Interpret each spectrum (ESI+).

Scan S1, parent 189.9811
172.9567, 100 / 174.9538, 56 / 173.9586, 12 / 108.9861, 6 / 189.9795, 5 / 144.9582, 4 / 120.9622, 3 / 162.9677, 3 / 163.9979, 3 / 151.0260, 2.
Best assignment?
2,6-Dichlorobenzamide, C7H5Cl2NO, [M+H]+, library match (level 2). SMILES c1(Cl)cccc(Cl)c1C(N)=O. Class: Benzenoids > Benzene and substituted derivatives. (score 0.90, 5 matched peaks). Eluted at 194 s.
Peak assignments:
- 172.9567 C7H3Cl2O+ (NH3 lost)

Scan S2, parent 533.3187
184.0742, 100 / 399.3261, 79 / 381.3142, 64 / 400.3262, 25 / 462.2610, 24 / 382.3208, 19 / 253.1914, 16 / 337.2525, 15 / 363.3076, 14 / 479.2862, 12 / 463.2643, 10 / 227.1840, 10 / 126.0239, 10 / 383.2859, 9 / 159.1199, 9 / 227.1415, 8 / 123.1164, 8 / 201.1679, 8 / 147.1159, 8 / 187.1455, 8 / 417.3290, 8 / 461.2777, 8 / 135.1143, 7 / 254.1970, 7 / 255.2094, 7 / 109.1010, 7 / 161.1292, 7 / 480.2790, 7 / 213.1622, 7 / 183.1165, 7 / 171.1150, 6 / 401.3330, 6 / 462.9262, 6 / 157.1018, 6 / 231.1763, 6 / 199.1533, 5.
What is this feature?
Ion C27H49O8S+; neutral C27H48O8S, RDBE 4; structure open. Eluted at 290 s.
Peak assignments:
- 109.1010 C8H13+
- 123.1164 C9H15+
- 147.1159 C11H15+
- 157.1018 C12H13+
- 159.1199 C9H19S+
- 171.1150 C13H15+
- 183.1165 C14H15+
- 199.1533 C12H23S+
- 201.1679 C12H25S+
- 213.1622 C16H21+
- 227.1415 C16H19O+
- 227.1840 C14H27S+
- 255.2094 C19H27+
- 381.3142 C24H45OS+ (C3H4O7 lost)
- 399.3261 C24H47O2S+ (C3H2O6 lost)
- 479.2862 C27H43O5S+ (3 H2O lost)

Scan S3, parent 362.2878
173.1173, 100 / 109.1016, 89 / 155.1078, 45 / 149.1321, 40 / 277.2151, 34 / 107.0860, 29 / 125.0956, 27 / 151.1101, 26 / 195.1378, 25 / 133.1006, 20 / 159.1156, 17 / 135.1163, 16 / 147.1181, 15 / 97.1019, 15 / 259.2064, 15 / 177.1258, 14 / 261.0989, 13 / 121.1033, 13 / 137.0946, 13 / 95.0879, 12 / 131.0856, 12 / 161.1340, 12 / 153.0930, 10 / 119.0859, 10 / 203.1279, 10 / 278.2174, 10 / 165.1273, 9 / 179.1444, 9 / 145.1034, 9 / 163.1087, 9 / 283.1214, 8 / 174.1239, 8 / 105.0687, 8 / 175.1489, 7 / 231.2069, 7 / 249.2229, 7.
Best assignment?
Ion C19H40NO5+, likely [M+NH4]+ of C19H36O5; structure open. (p = 0.84). Eluted at 302 s.
Peak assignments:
- 97.1019 C7H13+
- 105.0687 C8H9+
- 107.0860 C8H11+
- 109.1016 C8H13+
- 119.0859 C9H11+
- 125.0956 C8H13O+
- 131.0856 C10H11+
- 133.1006 C10H13+
- 135.1163 C10H15+
- 137.0946 C9H13O+
- 147.1181 C11H15+
- 149.1321 C11H17+
- 151.1101 C10H15O+
- 155.1078 C9H15O2+
- 159.1156 C12H15+
- 161.1340 C12H17+
- 165.1273 C11H17O+ (C8H23NO4 lost)
- 173.1173 C9H17O3+ (C10H23NO2 lost)
- 175.1489 C13H19+ (C6H21NO5 lost)
- 177.1258 C12H17O+ (C7H23NO4 lost)
- 179.1444 C12H19O+ (C7H21NO4 lost)
- 195.1378 C12H19O2+ (C7H21NO3 lost)
- 203.1279 C10H19O4+ (C9H21NO lost)
- 249.2229 C17H29O+ (C2H11NO4 lost)
- 259.2064 C18H27O+ (CH13NO4 lost)
- 277.2151 C18H29O2+ (CH11NO3 lost)

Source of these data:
Source given for the study: animalia
Acquired on: maXis
Preparation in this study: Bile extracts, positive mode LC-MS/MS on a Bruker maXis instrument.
Material: bile
Method: positive mode LC-MS/MS, maXis
Data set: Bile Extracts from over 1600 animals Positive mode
Tags: Bile Acids, Animals, Bile Salts
